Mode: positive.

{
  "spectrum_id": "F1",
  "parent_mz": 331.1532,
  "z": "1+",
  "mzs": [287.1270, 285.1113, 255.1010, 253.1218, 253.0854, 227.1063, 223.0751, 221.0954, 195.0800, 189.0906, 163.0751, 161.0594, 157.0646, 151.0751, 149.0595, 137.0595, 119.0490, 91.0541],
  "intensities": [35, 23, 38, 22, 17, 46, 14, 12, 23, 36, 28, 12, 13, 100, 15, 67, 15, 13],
  "ion": ["C17H19O4+ loss of C2H4O", "C17H17O4+ loss of C2H6O", "C16H15O3+ loss of C3H8O2", "C17H17O2+ loss of C2H6O3", "C16H13O3+ loss of C3H10O2", "C15H15O2+", "", "C16H13O+", "C14H11O+", "C12H13O2+", "C10H11O2+", "C10H9O2+", "C11H9O+", "C9H11O2+", "C9H9O2+", "C8H9O2+", "C8H7O+", "C7H7+"]
}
Ion formula C19H23O5+; adduct and structure open. Estimated probability 1.00. tR 2.3 min.

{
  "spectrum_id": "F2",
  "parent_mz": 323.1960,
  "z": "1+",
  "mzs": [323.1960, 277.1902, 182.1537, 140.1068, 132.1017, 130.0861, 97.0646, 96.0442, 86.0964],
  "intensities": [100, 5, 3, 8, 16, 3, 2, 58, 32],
  "ion": ["precursor", "C16H25N2O2+ loss of CH2O2", "C11H20NO+", "C8H14NO+", "C6H14NO2+", "C6H12NO2+", "C6H9O+", "C5H6NO+", "C5H12N+"]
}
Ion formula C17H27N2O4+; adduct and structure open. Likely class: Carboxylic acids and derivatives. Estimated probability 0.98. tR 2.4 min.

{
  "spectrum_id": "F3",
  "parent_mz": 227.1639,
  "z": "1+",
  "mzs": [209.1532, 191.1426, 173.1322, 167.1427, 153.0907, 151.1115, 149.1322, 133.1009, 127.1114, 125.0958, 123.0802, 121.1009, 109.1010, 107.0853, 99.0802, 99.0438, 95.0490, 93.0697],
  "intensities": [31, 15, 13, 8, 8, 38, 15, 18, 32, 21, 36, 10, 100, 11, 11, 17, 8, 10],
  "ion": ["C13H21O2+ loss of H2O", "C13H19O+ loss of 2 H2O", "C13H17+ loss of 3 H2O", "C11H19O+ loss of C2H4O2", "C9H13O2+ loss of C4H10O", "C10H15O+ loss of C3H8O2", "C11H17+ loss of C2H6O3", "C10H13+ loss of C3H10O3", "C8H15O+", "C8H13O+", "C8H11O+", "C9H13+", "C8H13+", "C8H11+", "C6H11O+", "C5H7O2+", "C6H7O+", "C7H9+"]
}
Likely formula C13H22O3 ([M+H]+, ion C13H23O3+). Estimated probability 0.90. tR 2.4 min.
Candidates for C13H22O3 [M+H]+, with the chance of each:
  6,6-dimethyl-2,5,10-undecanetrione, CC(=O)CCCC(C)(C)C(=O)CCC(C)=O (0.19)
  not listed (0.81)

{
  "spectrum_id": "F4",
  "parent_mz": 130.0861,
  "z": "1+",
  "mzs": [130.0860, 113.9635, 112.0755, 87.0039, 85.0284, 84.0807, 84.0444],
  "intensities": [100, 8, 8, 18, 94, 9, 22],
  "ion": ["precursor", "", "C6H10NO+ loss of H2O", "", "C4H5O2+ loss of C2H7N", "C5H10N+ loss of CH2O2", "C4H6NO+ loss of C2H6O"]
}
Ion formula C6H12NO2+; adduct and structure open. Possibly formed in the source. Estimated probability 1.00. tR 2.4 min.

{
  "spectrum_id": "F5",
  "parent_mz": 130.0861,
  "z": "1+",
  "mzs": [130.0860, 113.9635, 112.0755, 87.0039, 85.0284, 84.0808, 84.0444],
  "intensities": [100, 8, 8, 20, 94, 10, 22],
  "ion": ["precursor", "", "C6H10NO+ loss of H2O", "", "C4H5O2+ loss of C2H7N", "C5H10N+ loss of CH2O2", "C4H6NO+ loss of C2H6O"]
}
Ion formula C6H12NO2+; adduct and structure open. Possibly formed in the source. Estimated probability 1.00. tR 2.5 min.

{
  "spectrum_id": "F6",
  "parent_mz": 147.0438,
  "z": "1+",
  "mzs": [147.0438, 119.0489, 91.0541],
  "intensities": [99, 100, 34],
  "ion": ["precursor", "C8H7O+ loss of CO", "C7H7+ loss of C2O2"]
}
Ion formula C9H7O2+; adduct and structure open. Estimated probability 0.99. tR 2.5 min.

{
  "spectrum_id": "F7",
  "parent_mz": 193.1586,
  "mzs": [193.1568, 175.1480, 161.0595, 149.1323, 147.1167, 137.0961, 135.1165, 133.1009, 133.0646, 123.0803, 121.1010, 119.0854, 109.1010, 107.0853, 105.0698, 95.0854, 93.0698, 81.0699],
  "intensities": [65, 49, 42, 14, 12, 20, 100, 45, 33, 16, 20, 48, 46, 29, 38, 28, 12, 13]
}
No annotation. tR 2.5 min.

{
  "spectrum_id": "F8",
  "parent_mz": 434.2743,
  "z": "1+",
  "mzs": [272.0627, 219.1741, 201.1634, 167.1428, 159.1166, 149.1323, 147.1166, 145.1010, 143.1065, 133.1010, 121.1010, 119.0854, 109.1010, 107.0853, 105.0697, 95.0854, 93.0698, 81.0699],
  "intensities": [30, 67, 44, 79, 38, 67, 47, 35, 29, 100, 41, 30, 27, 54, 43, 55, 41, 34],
  "ion": ["", "C15H23O+", "C15H21+", "C11H19O+", "C12H15+", "C11H17+", "C11H15+", "C11H13+", "C8H15O2+", "C10H13+", "C9H13+", "C9H11+", "C8H13+", "C8H11+", "C8H9+", "C7H11+", "C7H9+", "C6H9+"]
}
Ion formula C21H40NO8+; adduct and structure open. Estimated probability 1.00. tR 2.6 min.

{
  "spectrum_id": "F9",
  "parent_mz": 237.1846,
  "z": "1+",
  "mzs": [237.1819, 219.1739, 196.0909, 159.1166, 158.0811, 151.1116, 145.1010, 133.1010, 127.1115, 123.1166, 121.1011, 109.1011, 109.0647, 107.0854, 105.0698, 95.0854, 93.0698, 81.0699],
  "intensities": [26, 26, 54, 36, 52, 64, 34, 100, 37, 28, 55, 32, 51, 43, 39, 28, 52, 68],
  "ion": ["precursor", "C15H23O+ loss of H2O", "", "C12H15+ loss of C3H10O2", "", "C10H15O+ loss of C5H10O", "", "C10H13+", "C8H15O+", "C9H15+", "C9H13+", "C8H13+", "C7H9O+", "C8H11+", "C8H9+", "C7H11+", "C7H9+", "C6H9+"]
}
Ion formula C15H25O2+; adduct and structure open. Estimated probability 1.00. tR 2.6 min.

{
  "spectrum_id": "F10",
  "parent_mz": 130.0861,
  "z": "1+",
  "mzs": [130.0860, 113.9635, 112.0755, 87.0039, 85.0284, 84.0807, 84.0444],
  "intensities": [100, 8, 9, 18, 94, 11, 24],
  "ion": ["precursor", "", "C6H10NO+ loss of H2O", "", "C4H5O2+ loss of C2H7N", "C5H10N+ loss of CH2O2", "C4H6NO+ loss of C2H6O"]
}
Ion formula C6H12NO2+; adduct and structure open. Estimated probability 1.00. tR 2.6 min.

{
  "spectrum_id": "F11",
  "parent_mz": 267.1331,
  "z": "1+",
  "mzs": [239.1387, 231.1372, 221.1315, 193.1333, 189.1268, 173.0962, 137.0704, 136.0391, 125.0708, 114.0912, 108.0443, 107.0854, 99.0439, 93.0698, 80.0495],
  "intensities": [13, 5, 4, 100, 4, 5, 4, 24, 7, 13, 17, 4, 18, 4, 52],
  "ion": ["C12H19N2O3+ loss of CO", "", "", "C11H17N2O+ loss of C2H2O3", "", "C12H13O+ loss of CH6N2O3", "C7H9N2O+", "C7H6NO2+", "C6H9N2O+", "C6H12NO+", "C6H6NO+", "C8H11+", "C5H7O2+", "C7H9+", "C5H6N+"]
}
Likely formula C13H18N2O4 ([M+H]+, ion C13H19N2O4+). Estimated probability 0.85. tR 2.6 min.

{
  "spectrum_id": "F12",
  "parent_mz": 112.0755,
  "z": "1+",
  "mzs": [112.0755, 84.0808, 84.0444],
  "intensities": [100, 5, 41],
  "ion": ["precursor", "C5H10N+ loss of CO", "C4H6NO+ loss of C2H4"]
}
Ion formula C6H10NO+; adduct and structure open. Estimated probability 1.00. tR 2.7 min.

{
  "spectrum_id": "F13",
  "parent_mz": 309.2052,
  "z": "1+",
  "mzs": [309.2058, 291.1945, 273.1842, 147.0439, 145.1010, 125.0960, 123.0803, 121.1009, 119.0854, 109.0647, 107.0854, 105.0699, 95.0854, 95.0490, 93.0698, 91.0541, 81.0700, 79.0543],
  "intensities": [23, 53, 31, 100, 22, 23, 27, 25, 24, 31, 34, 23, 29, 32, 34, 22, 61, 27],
  "ion": ["precursor", "C18H27O3+ loss of H2O", "", "", "C11H13+", "C8H13O+", "C8H11O+", "C9H13+", "C9H11+", "C7H9O+", "C8H11+", "C8H9+", "C7H11+", "C6H7O+", "C7H9+", "C7H7+", "C6H9+", "C6H7+"]
}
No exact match. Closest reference: FA 18:3;O2 ([M+H-H2O]+ 293.2111), shifted by +15.9949 (+O). Ion formula C18H29O4+. Treat the relationship as a lead only. tR 2.7 min.

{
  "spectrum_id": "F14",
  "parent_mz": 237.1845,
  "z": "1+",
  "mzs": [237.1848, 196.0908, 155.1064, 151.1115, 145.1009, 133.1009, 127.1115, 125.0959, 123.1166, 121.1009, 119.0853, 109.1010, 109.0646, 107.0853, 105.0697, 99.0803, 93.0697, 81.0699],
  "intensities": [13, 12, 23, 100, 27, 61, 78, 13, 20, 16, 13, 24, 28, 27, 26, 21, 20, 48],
  "ion": ["precursor", "", "C9H15O2+ loss of C6H10", "C10H15O+ loss of C5H10O", "", "C10H13+", "C8H15O+", "C8H13O+", "C9H15+", "C9H13+", "C9H11+", "C8H13+", "C7H9O+", "C8H11+", "C8H9+", "C6H11O+", "C7H9+", "C6H9+"]
}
Ion formula C15H25O2+; adduct and structure open. Estimated probability 1.00. tR 2.7 min.

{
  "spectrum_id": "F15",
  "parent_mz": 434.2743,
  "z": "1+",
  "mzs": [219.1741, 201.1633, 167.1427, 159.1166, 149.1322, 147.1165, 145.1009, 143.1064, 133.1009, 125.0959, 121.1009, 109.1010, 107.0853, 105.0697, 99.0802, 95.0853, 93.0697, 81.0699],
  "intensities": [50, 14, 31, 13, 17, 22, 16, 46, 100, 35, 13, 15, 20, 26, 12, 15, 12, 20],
  "ion": ["C15H23O+", "C15H21+", "C11H19O+", "C12H15+", "C11H17+", "C11H15+", "C11H13+", "C8H15O2+", "C10H13+", "C8H13O+", "C9H13+", "C8H13+", "C8H11+", "C8H9+", "C6H11O+", "C7H11+", "C7H9+", "C6H9+"]
}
Likely formula C21H36O8 ([M+NH4]+, ion C21H40NO8+). Estimated probability 0.99. tR 2.7 min.

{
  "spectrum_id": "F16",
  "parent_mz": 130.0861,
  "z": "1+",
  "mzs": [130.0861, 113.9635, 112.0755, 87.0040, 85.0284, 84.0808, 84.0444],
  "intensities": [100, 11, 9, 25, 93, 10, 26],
  "ion": ["precursor", "", "C6H10NO+ loss of H2O", "", "C4H5O2+ loss of C2H7N", "C5H10N+ loss of CH2O2", "C4H6NO+ loss of C2H6O"]
}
Ion formula C6H12NO2+; adduct and structure open. Estimated probability 1.00. tR 2.7 min.

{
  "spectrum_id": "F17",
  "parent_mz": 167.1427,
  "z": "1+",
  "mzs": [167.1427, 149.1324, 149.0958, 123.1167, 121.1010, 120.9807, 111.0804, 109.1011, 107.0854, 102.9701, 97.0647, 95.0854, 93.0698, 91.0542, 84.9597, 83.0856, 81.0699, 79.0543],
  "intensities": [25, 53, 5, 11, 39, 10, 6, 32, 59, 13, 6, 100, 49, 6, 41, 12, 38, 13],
  "ion": ["precursor", "C11H17+ loss of H2O", "", "C9H15+ loss of C2H4O", "C9H13+ loss of C2H6O", "", "C7H11O+ loss of C4H8", "C8H13+ loss of C3H6O", "C8H11+ loss of C3H8O", "", "C6H9O+ loss of C5H10", "C7H11+ loss of C4H8O", "C7H9+ loss of C4H10O", "C7H7+ loss of C4H12O", "", "C6H11+ loss of C5H8O", "C6H9+ loss of C5H10O", "C6H7+ loss of C5H12O"]
}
Ion formula C11H19O+; adduct and structure open. Estimated probability 1.00. tR 2.7 min.

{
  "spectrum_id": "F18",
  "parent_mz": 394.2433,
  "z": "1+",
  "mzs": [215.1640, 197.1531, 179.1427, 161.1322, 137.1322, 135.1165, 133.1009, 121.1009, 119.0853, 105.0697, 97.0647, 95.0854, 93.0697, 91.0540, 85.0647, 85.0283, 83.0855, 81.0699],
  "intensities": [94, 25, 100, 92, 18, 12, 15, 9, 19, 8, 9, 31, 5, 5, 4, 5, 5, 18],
  "ion": ["C12H23O3+", "C12H21O2+", "C12H19O+", "C12H17+", "C10H17+", "C10H15+", "C10H13+", "C9H13+", "C9H11+", "C8H9+", "C6H9O+", "C7H11+", "C7H9+", "C7H7+", "C5H9O+", "C4H5O2+", "C6H11+", "C6H9+"]
}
Likely formula C18H32O8 ([M+NH4]+, ion C18H36NO8+). Estimated probability 0.95. tR 2.7 min.

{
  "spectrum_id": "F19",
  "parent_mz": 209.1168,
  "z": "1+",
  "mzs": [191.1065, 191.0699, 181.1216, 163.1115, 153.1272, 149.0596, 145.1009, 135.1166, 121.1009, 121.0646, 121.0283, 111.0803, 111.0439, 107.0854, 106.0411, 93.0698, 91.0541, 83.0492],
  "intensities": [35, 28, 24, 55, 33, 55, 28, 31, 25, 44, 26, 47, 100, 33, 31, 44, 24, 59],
  "ion": ["C12H15O2+ loss of H2O", "", "C11H17O2+ loss of CO", "C11H15O+ loss of CH2O2", "C10H17O+ loss of C2O2", "C9H9O2+ loss of C3H8O", "C11H13+ loss of CH2O2 + H2O", "C10H15+ loss of C2H2O3", "C9H13+ loss of C3H4O3", "C8H9O+ loss of C4H8O2", "C7H5O2+ loss of C5H12O", "C7H11O+ loss of C5H6O2", "C6H7O2+ loss of C6H10O", "C8H11+", "C7H6O+•", "C7H9+", "C7H7+", "C5H7O+"]
}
Ion formula C12H17O3+; adduct and structure open. Possibly formed in the source. Estimated probability 1.00. tR 2.8 min.

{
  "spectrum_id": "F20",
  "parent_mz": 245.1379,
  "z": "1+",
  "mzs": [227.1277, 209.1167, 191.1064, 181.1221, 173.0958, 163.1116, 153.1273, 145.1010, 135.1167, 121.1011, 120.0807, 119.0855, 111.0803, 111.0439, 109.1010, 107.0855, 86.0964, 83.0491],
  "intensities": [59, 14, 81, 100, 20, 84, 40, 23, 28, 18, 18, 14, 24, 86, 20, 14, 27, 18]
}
No annotation. tR 2.8 min.

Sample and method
MS platform: Q Exactive
This injection: material: tea stain extract; method: C18 reverse phase, ESI positive, Q Exactive; run type: standard; extract: methanol-water (1:1)
Title: phase2 1000 teeth
